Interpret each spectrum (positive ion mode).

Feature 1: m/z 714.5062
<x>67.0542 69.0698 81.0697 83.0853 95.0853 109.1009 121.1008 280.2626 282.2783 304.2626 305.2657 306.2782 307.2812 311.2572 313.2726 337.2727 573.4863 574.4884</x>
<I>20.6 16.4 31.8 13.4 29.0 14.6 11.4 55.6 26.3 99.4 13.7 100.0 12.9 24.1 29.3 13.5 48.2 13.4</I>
<annotation>"C5H7+" "C5H9+" "C6H9+" "C6H11+" "C7H11+" "C8H13+" "" "C18H34NO+" "C18H36NO+" "C20H34NO+" "" "C20H36NO+" "" "C19H35O3+" "C19H37O3+" "C21H37O3+" "C37H65O4+" ""</annotation>
Annotation?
The ion is C39H73NO8P+. Likely class: Glycerophospholipids. Estimated probability 0.98. RT = 8.5 min

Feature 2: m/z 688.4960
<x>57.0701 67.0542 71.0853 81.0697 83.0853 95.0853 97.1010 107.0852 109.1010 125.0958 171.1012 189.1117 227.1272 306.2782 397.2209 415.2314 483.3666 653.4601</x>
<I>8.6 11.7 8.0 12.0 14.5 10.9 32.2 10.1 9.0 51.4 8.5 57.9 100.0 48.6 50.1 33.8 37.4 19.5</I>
<annotation>"C4H9+" "C5H7+" "C5H11+" "C6H9+" "C6H11+" "C7H11+" "C7H13+" "C8H11+" "C8H13+" "C8H13O+" "C9H15O3+" "C9H17O4+" "C12H19O4+" "C20H36NO+" "" "C21H35O8+" "C28H51O6+" "C37H65O9+ (H2O + NH3 lost)"</annotation>
Annotation?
The ion is C37H70NO10+. Likely class: Glycerolipids. Estimated probability 1.00. RT = 9.1 min

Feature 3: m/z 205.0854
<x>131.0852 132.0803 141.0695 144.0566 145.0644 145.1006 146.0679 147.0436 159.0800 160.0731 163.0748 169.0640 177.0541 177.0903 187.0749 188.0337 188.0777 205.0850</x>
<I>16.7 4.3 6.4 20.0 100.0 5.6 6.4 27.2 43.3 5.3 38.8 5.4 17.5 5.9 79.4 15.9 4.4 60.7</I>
<annotation>"C10H11+ (C2H2O3 lost)" "" "C11H9+ (CH2O2 + H2O lost)" "C10H8O+•" "C10H9O+ (C2H4O2 lost)" "" "" "C9H7O2+ (C3H6O lost)" "C11H11O+ (CH2O2 lost)" "" "C10H11O2+ (C2H2O lost)" "C12H9O+ (2 H2O lost)" "" "" "C12H11O2+ (H2O lost)" "" "" "precursor"</annotation>
Best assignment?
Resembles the [M+H-H2O]+ spectrum of 8-hydroxy-3-(4-oxopentyl)-3,4-dihydroisochromen-1-one (CC(=O)CCCC1Cc2cccc(O)c2C(=O)O1, m/z 231.1016); the precursor differs by -C2H2. That gives C12H13O3+. The formula is firmer than the structure. RT = 3.9 min

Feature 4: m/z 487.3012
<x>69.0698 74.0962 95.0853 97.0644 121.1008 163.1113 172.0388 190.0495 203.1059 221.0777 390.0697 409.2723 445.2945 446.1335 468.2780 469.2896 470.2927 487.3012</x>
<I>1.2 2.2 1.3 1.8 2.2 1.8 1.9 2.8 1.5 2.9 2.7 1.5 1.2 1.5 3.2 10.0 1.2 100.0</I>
<annotation>"C5H9+" "" "C7H11+" "C6H9O+" "" "C11H15O+" "" "" "C13H15O2+" "C10H14NaO4+" "" "C27H37O3+ (H7NaO3 lost)" "C27H41O5+ (H3NaO lost)" "" "" "C27H42NaO5+ (H2O lost)" "" "precursor"</annotation>
Best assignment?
Ion C27H44NaO6+, likely [M+Na]+ of C27H44O6; structure open. Estimated probability 0.97. RT = 6.0 min.
Structure candidates for C27H44O6 [M+Na]+, most likely first: Ecdysone, CC(C(O)CCC(C)(C)O)C1CCC2(O)C3=CC(=O)C4CC(O)C(O)CC4(C)C3CCC12C, p=0.14; CC(C)(O)CCC(O)C(C)(O)C1CCC2C3=CC(=O)C4CC(O)C(O)CC4(C)C3CCC21C, p=0.08; something else, p=0.78

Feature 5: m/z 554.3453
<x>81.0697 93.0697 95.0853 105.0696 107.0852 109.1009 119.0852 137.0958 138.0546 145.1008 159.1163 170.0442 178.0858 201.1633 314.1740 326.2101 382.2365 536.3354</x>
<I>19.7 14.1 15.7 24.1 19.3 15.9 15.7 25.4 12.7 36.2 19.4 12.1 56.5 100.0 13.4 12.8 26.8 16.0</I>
<annotation>"C6H9+" "C7H9+" "C7H11+" "C8H9+" "C8H11+" "C8H13+" "C9H11+" "C9H13O+" "C7H8NO2+" "C11H13+" "C12H15+" "C7H8NO4+" "C10H12NO2+" "C15H21+" "C19H24NO3+" "C21H28NO2+" "C24H32NO3+" "C33H46NO5+ (H2O lost)"</annotation>
Best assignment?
The ion is best explained as C33H48NO6+. RT = 8.6 min

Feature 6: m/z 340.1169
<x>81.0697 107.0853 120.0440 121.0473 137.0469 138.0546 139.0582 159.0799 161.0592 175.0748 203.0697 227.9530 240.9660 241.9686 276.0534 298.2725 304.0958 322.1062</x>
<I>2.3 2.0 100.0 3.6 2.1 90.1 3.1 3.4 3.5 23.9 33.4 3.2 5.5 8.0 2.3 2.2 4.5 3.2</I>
<annotation>"" "" "C7H6NO+" "" "" "C7H8NO2+" "" "" "" "C11H11O2+" "C12H11O3+" "" "" "" "" "" "C19H14NO3+ (2 H2O lost)" ""</annotation>
What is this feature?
Ion C19H18NO5+, likely [M+H]+ of C19H17NO5; structure open. Estimated probability 0.93. RT = 4.4 min

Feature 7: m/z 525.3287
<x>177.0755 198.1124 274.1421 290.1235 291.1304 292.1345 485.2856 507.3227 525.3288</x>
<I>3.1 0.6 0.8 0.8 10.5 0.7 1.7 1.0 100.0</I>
<annotation>"C7H13O5+" "C10H16NO3+" "C16H20NO3+" "" "C13H20N2NaO4+" "" "" "" "precursor"</annotation>
Which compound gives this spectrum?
The ion is C29H46N2NaO5+. Another ion of the same compound would help confirm this. Estimated probability 0.91. RT = 4.8 min

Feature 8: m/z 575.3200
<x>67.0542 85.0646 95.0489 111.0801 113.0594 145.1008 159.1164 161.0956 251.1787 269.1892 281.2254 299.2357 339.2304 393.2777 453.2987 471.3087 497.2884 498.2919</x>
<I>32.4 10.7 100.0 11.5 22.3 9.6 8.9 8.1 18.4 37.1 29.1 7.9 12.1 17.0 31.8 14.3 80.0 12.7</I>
<annotation>"C5H7+" "C5H9O+" "C6H7O+" "C7H11O+" "C6H9O2+" "C11H13+" "C12H15+" "C11H13O+" "C19H23+" "C19H25O+" "C21H29+" "C21H31O+" "C23H31O2+" "C27H37O2+" "C29H41O4+" "C29H43O5+" "C30H41O6+ (C2H6O3 lost)" ""</annotation>
Annotation?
Ion C32H47O9+, likely [M+H]+ of C32H46O9; structure open. Estimated probability 0.77. RT = 5.9 min

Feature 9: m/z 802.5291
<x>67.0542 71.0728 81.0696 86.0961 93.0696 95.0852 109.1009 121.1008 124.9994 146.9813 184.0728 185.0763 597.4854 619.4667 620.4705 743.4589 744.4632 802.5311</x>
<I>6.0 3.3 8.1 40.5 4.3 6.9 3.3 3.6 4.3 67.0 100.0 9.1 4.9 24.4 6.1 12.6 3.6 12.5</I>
<annotation>"C5H7+" "" "C6H9+" "C5H12N+" "C7H9+" "C7H11+" "" "" "" "C2H5NaO4P+" "" "" "" "" "" "C41H69NaO8P+ (C3H9N lost)" "" "precursor"</annotation>
Annotation?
The ion is C44H78NNaO8P+. Likely class: Glycerophospholipids. Estimated probability 0.97. RT = 8.4 min

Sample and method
Organism: Alternaria
Acquired on: Q Exactive
Sample: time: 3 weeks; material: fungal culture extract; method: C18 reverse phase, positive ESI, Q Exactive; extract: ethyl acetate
Title: Chemical and Genetic Fungal Diversity
